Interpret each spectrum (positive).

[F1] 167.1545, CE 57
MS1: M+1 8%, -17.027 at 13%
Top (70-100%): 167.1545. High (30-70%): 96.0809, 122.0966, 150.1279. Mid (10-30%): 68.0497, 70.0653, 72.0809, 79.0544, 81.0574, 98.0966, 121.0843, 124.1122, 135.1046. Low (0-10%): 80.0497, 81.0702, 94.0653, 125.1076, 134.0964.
Composition C10H19N2+; not identified further. Observed at 1.5 min.
Assigned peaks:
- 167.1545 = precursor
- 150.1279 = C10H16N+
- 135.1046 = C9H13N+•
- 125.1076 = C7H13N2+
- 124.1122 = C8H14N+
- 122.0966 = C8H12N+
- 98.0966 = C6H12N+
- 96.0809 = C6H10N+
- 94.0653 = C6H8N+
- 81.0702 = C6H9+
- 80.0497 = C5H6N+
- 79.0544 = C6H7+
- 72.0809 = C4H10N+
- 70.0653 = C4H8N+
- 68.0497 = C4H6N+

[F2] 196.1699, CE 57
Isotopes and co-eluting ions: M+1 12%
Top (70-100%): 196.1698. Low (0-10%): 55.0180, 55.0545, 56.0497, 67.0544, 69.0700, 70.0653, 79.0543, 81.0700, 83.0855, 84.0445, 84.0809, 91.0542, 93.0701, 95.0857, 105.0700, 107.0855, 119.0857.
Likely formula C12H21NO ([M+H]+, ion C12H22NO+). Observed at 1.6 min.
Candidates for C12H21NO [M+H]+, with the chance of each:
- 5-[(E)-oct-1-enyl]pyrrolidin-2-one, CCCCCCC=CC1CCC(=O)N1, p=0.16
- something else, p=0.84
Assigned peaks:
- 196.1698 = precursor
- 119.0857 = C9H11+
- 107.0855 = C8H11+
- 105.0700 = C8H9+
- 95.0857 = C7H11+
- 93.0701 = C7H9+
- 91.0542 = C7H7+
- 84.0809 = C5H10N+
- 84.0445 = C4H6NO+
- 83.0855 = C6H11+
- 81.0700 = C6H9+
- 79.0543 = C6H7+
- 70.0653 = C4H8N+
- 69.0700 = C5H9+
- 67.0544 = C5H7+
- 56.0497 = C3H6N+
- 55.0545 = C4H7+
- 55.0180 = C3H3O+

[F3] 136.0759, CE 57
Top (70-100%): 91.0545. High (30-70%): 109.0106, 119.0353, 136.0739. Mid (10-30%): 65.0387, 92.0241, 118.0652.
Composition C8H10NO+; not identified further. Observed at 1.5 min.
Assigned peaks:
- 118.0652 = C8H8N+
- 91.0545 = C7H7+
- 65.0387 = C5H5+

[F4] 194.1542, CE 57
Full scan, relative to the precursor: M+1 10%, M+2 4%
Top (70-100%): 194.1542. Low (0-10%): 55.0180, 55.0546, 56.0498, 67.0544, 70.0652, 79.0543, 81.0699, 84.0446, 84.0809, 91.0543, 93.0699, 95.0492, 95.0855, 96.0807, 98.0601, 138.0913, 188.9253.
Likely formula C12H19NO ([M+H]+, ion C12H20NO+). Observed at 1.5 min.
Candidates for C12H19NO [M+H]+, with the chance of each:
- 1-azatricyclo[7.3.1.05,13]tridecan-2-one, O=C1CCC2CCCC3CCCN1C32, p=0.15
- 4-methyl-9-azatricyclo[7.3.0.03,5]dodecan-8-one, CC1C2CCC(=O)N3CCCC3CC12, p=0.06
- C=CCC1CCCC(=O)N2CCCC12, p=0.05
- something else, p=0.74
Assigned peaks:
- 194.1542 = precursor
- 138.0913 = C8H12NO+
- 98.0601 = C5H8NO+
- 96.0807 = C6H10N+
- 95.0855 = C7H11+
- 95.0492 = C6H7O+
- 93.0699 = C7H9+
- 91.0543 = C7H7+
- 84.0809 = C5H10N+
- 84.0446 = C4H6NO+
- 81.0699 = C6H9+
- 79.0543 = C6H7+
- 70.0652 = C4H8N+
- 67.0544 = C5H7+
- 56.0498 = C3H6N+
- 55.0546 = C4H7+
- 55.0180 = C3H3O+

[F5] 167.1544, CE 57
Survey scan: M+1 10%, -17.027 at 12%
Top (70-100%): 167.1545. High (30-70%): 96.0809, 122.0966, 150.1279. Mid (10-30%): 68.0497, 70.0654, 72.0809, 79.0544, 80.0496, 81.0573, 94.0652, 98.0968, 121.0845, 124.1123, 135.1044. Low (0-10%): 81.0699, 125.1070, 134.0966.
Composition C10H19N2+; not identified further. Observed at 1.6 min.
Assigned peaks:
- 167.1545 = precursor
- 150.1279 = C10H16N+
- 135.1044 = C9H13N+•
- 125.1070 = C7H13N2+
- 124.1123 = C8H14N+
- 122.0966 = C8H12N+
- 98.0968 = C6H12N+
- 96.0809 = C6H10N+
- 94.0652 = C6H8N+
- 81.0699 = C6H9+
- 80.0496 = C5H6N+
- 79.0544 = C6H7+
- 72.0809 = C4H10N+
- 70.0654 = C4H8N+
- 68.0497 = C4H6N+

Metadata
Species named by the depositors: Eggerthella lenta
Instrument: Thermo Q Exactive HF hybrid Orbitrap
This injection: time: 56; strain: c; time point: TP4
Study: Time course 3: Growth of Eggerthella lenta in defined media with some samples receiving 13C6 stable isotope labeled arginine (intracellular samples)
